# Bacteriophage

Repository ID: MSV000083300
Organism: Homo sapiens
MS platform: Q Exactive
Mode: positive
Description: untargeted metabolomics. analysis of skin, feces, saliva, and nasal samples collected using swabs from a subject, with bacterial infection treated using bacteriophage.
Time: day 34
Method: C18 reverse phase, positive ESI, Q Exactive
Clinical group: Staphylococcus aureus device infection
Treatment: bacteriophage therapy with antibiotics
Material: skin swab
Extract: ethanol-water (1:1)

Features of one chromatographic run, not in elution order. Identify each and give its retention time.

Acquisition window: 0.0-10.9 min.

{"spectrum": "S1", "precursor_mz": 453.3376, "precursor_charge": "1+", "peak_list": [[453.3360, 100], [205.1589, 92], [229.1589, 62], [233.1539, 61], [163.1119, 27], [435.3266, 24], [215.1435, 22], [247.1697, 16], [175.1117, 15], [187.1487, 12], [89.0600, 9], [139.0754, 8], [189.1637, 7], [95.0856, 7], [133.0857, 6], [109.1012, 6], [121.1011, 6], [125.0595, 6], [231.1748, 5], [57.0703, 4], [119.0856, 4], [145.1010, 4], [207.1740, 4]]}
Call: Ion formula C30H45O3+; adduct and structure open. (p = 0.92). Elutes at 6.2 min.

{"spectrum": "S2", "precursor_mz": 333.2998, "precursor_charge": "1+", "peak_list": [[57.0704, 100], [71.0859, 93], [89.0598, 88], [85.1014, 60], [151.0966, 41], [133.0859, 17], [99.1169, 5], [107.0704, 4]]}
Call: Peaks explained: 151.0966 C6H15O4+, 107.0704 C4H11O3+, 99.1169 C7H15+, 85.1014 C6H13+, 71.0859 C5H11+, 57.0704 C4H9+. Ion formula C19H41O4+; adduct and structure open. Likely class: Organooxygen compounds. (p = 1.00). Elutes at 5.9 min.

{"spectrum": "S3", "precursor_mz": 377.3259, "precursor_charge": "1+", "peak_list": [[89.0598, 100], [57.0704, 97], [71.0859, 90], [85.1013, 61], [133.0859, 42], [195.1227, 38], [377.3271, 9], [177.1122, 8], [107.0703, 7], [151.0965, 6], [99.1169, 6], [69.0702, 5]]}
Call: Assigned ions: 85.1013 C6H13+, 71.0859 C5H11+, 57.0704 C4H9+. Ion formula C21H45O5+; adduct and structure open. Likely class: Organooxygen compounds. (p = 1.00). Elutes at 5.8 min.

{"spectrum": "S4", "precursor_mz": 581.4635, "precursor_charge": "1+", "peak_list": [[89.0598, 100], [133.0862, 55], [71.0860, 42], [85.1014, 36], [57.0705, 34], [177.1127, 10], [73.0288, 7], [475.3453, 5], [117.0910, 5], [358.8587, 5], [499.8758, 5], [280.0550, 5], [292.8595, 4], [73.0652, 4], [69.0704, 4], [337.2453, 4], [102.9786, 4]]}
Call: Peaks explained: 85.1014 C6H13+, 71.0860 C5H11+, 57.0705 C4H9+. C31H65O9+; most likely C31H64O9 as [M+H]+. No structure assigned. Likely class: Organooxygen compounds. (p = 0.97). Elutes at 6.2 min.
Structure candidates for C31H64O9 [M+H]+, most likely first: CCCCCCCCCCCCCCCOCCOCCOCCOCCOCCOCCOCCOCCO 30%; something else 70%

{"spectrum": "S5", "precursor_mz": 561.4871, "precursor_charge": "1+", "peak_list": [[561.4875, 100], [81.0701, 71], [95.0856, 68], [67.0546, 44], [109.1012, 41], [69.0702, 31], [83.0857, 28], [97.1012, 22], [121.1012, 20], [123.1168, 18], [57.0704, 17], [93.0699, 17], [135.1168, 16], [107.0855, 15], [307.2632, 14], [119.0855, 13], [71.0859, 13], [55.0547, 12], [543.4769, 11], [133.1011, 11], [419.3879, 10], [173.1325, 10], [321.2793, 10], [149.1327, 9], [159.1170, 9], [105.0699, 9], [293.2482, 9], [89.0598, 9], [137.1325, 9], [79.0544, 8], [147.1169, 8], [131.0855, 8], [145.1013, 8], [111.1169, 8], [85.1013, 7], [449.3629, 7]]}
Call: Fragment formulas: 109.1012 C8H13+, 95.0856 C7H11+, 81.0701 C6H9+, 67.0546 C5H7+. Ion formula C36H65O4+; adduct and structure open. (p = 1.00). Elutes at 5.5 min.

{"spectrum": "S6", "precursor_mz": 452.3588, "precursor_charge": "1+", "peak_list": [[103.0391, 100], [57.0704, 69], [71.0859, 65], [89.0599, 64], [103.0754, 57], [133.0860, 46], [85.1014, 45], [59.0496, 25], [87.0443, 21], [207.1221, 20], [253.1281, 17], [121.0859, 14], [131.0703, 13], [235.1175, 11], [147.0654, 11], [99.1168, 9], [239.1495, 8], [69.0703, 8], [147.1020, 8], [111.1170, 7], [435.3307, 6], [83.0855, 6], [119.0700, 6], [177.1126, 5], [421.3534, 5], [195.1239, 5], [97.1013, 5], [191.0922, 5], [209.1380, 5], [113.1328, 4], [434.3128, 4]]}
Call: C23H50NO7+; most likely C23H46O7 as [M+NH4]+. No structure assigned. Likely class: Carboxylic acids and derivatives. (p = 0.98). Elutes at 5.9 min.
Structure candidates for C23H46O7 [M+NH4]+, most likely first: CCCCCCCCCCCCCOCCOCCOCCOCCOCC(=O)O 30%; CCCCCCCCCCCCCOC(=O)COCCOCCOCCOCCO 18%; something else 52%

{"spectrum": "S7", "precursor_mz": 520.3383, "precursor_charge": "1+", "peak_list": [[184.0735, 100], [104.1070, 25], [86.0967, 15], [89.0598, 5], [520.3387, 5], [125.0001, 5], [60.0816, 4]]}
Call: Main product ions: 184.0735 C5H15NO4P+, 104.1070 C5H14NO+. [M+H]+ of LPC 18:2, C26H50NO7P (rule-based lipid annotation). Elutes at 5.3 min.

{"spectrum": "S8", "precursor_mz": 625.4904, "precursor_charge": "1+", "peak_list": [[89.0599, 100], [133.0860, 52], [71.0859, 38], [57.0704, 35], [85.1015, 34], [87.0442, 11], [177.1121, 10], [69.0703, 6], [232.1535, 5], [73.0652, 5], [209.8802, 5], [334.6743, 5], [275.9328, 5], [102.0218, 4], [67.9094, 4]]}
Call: Assigned ions: 133.0860 C6H13O3+, 89.0599 C4H9O2+. Ion formula C33H69O10+; adduct and structure open. Likely class: Organooxygen compounds. (p = 0.99). Elutes at 6.2 min.

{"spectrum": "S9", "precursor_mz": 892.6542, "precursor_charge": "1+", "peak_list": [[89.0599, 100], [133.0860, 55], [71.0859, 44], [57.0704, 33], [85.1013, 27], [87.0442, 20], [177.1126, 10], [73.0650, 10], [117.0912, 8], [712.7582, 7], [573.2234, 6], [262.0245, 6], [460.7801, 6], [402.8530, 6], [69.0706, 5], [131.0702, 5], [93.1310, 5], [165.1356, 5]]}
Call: Fragments: 133.0860 C6H13O3+, 89.0599 C4H9O2+, 71.0859 C5H11+, 57.0704 C4H9+. C44H94NO16+; most likely C44H90O16 as [M+NH4]+. No structure assigned. Likely class: Organooxygen compounds. (p = 0.92). Elutes at 5.9 min.
Structure candidates for C44H90O16 [M+NH4]+, most likely first: CCCCCCCCCCCCCCOCCOCCOCCOCCOCCOCCOCCOCCOCCOCCOCCOCCOCCOCCOCCO 30%; something else 70%

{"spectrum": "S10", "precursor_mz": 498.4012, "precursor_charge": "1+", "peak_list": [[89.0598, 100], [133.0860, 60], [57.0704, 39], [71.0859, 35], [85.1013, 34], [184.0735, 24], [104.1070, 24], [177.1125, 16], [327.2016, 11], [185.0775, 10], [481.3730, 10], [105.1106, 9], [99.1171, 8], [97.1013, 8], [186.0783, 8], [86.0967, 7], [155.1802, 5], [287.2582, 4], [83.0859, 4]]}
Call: Ion formula C25H56NO8+; adduct and structure open. Likely class: Organooxygen compounds. (p = 0.99). Elutes at 5.4 min.

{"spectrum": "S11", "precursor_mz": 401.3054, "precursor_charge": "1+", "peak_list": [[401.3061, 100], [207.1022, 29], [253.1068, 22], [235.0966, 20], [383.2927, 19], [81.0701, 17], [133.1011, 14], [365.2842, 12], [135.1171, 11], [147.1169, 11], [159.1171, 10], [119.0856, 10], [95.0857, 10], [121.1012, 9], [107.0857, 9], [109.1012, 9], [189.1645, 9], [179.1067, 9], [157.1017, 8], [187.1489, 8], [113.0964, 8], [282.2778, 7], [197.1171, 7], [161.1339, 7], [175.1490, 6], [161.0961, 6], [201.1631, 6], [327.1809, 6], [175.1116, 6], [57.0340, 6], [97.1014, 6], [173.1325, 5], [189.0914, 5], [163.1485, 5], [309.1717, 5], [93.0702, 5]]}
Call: Assigned ions: 365.2842 C26H37O+, 207.1022 C12H15O3+, 133.1011 C10H13+, 81.0701 C6H9+. Ion formula C26H41O3+; adduct and structure open. Likely class: Steroids and steroid derivatives. (p = 0.93). Elutes at 5.4 min.
Structure candidates for C26H40O3 [M+H]+, most likely first: CCC(=O)CCC(C)C1CCC2C3C(=O)C=C4CC(O)CCC4(C)C3CCC12C (in silico) 10%; CC=C1C(=O)C2C(CCC3(C)C(C(C)CCC=O)CCC23)C2(C)CCC(O)CC12 6%; Inecalcitol, CC(CC#CC(C)(C)O)C1CCC2C(=CC=C3CC(O)CC(O)C3)CCCC21C 3%; something else 81%

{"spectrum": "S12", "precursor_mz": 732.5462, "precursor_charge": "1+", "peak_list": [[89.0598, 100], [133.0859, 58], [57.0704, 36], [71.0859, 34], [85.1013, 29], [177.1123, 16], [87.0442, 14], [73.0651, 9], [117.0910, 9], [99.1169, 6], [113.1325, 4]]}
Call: Fragment formulas: 133.0859 C6H13O3+, 89.0598 C4H9O2+, 57.0704 C4H9+. C36H78NO13+; most likely C36H74O13 as [M+NH4]+. No structure assigned. Likely class: Organooxygen compounds. (p = 0.91). Elutes at 5.6 min.
Structure candidates for C36H74O13 [M+NH4]+, most likely first: CCCCCCCCCCCCOCCOCCOCCOCCOCCOCCOCCOCCOCCOCCOCCOCCO 46%; something else 54%

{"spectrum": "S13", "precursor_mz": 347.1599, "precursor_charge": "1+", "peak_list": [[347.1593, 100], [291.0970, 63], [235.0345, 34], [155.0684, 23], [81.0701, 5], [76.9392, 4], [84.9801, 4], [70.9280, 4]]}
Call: Fragments: 291.0970 C10H21NaO6P+, 235.0345 C6H13NaO6P+, 155.0684 C6H12NaO3+. C14H29NaO6P+; most likely C14H29O6P as [M+Na]+. No structure assigned. (p = 0.97). Elutes at 5.2 min.
Structure candidates for C14H29O6P [M+Na]+, most likely first: CCCCOC(=O)COP(=O)(OCCCC)OCCCC (in silico) 17%; something else 83%

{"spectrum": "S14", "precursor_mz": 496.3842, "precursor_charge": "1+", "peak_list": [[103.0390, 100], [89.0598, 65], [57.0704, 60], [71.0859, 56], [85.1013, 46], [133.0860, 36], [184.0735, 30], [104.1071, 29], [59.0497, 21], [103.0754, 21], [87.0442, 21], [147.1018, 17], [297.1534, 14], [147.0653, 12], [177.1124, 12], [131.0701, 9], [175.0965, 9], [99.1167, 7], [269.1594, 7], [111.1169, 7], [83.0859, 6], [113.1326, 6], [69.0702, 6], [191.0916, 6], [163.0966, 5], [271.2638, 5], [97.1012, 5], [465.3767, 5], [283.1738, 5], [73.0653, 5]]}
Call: Assigned ions: 103.0390 C4H7O3+, 89.0598 C4H9O2+, 57.0704 C4H9+. Ion formula C25H54NO8+; adduct and structure open. Likely class: Carboxylic acids and derivatives. (p = 0.99). Elutes at 5.8 min.

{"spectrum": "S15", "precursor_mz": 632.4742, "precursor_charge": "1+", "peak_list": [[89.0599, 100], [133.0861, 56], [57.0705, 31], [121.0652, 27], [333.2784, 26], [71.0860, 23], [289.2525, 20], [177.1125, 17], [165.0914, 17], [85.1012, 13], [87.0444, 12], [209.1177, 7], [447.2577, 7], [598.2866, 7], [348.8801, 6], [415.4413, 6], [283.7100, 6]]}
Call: Fragment formulas: 333.2784 C22H37O2+, 289.2525 C20H33O+, 165.0914 C10H13O2+, 121.0652 C8H9O+, 71.0860 C5H11+, 57.0705 C4H9+. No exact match. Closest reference: Nonoxynol-9, CCCCCCCCCc1ccc(OCCOCCOCCOCCOCCOCCOCCOCCOCCO)cc1 ([M+NH4]+ 634.4525), shifted by -1.9793 (+CH2 -O). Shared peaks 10, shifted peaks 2. Ion C34H66NO9+, neutral C34H62O9. The scaffold is a hypothesis. Elutes at 6.3 min.

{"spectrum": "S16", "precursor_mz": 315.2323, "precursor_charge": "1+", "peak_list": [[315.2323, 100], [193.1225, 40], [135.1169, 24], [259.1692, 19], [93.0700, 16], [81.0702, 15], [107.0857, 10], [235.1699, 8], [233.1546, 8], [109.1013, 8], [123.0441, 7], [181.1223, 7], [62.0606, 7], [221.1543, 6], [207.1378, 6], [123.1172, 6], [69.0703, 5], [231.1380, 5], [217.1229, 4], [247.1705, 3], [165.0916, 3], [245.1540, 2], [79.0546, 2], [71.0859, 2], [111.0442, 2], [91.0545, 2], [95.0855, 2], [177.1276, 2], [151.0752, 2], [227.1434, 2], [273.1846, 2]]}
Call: Main product ions: 259.1692 C17H23O2+, 193.1225 C12H17O2+, 135.1169 C10H15+, 107.0857 C8H11+, 93.0700 C7H9+, 81.0702 C6H9+. C21H31O2+; most likely C21H30O2 as [M+H]+. No structure assigned. (p = 0.93). Elutes at 6.3 min.
Structure candidates for C21H30O2 [M+H]+, most likely first: delta9-Tetrahydrocannabinol, CCCCCc1cc(O)c2c(c1)OC(C)(C)C1CCC(C)=CC21 20%; Cannabidiol, C=C(C)C1CCC(C)=CC1c1c(O)cc(CCCCC)cc1O 19%; Isotetrahydrocannabinol, C=C(C)C1CCC2(C)CC1c1c(O)cc(CCCCC)cc1O2 4%; C=C(C)C1CCC=C(C)C1c1c(O)cc(CCCCC)cc1O 4%; CC=CC1CCC(C)=CC1c1c(O)cc(CCCCC)cc1O 4%; something else 49%

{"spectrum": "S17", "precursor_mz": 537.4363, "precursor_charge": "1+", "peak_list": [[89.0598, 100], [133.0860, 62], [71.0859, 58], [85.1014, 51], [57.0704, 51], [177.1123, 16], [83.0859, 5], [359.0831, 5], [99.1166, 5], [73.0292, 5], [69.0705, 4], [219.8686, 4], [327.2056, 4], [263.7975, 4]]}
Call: Fragment formulas: 85.1014 C6H13+, 83.0859 C6H11+, 71.0859 C5H11+, 57.0704 C4H9+. C29H61O8+; most likely C29H60O8 as [M+H]+. No structure assigned. Likely class: Organooxygen compounds. (p = 0.99). Elutes at 6.2 min.
Structure candidates for C29H60O8 [M+H]+, most likely first: CCCCCCCCCCCCCCCOCCOCCOCCOCCOCCOCCOCCO 47%; CC(C)CCCC(C)CCCC(C)CCOCCOCCOCCOCCOCCOCCOCCO 4%; something else 49%

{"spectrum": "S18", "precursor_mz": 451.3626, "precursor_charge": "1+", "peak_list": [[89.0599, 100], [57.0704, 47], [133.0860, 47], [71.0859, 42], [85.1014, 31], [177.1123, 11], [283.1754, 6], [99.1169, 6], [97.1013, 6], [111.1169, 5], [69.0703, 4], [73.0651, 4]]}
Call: Peaks explained: 283.1754 C12H27O7+, 99.1169 C7H15+, 97.1013 C7H13+, 85.1014 C6H13+, 71.0859 C5H11+, 57.0704 C4H9+. Ion formula C24H51O7+; adduct and structure open. Likely class: Organooxygen compounds. (p = 1.00). Elutes at 5.6 min.
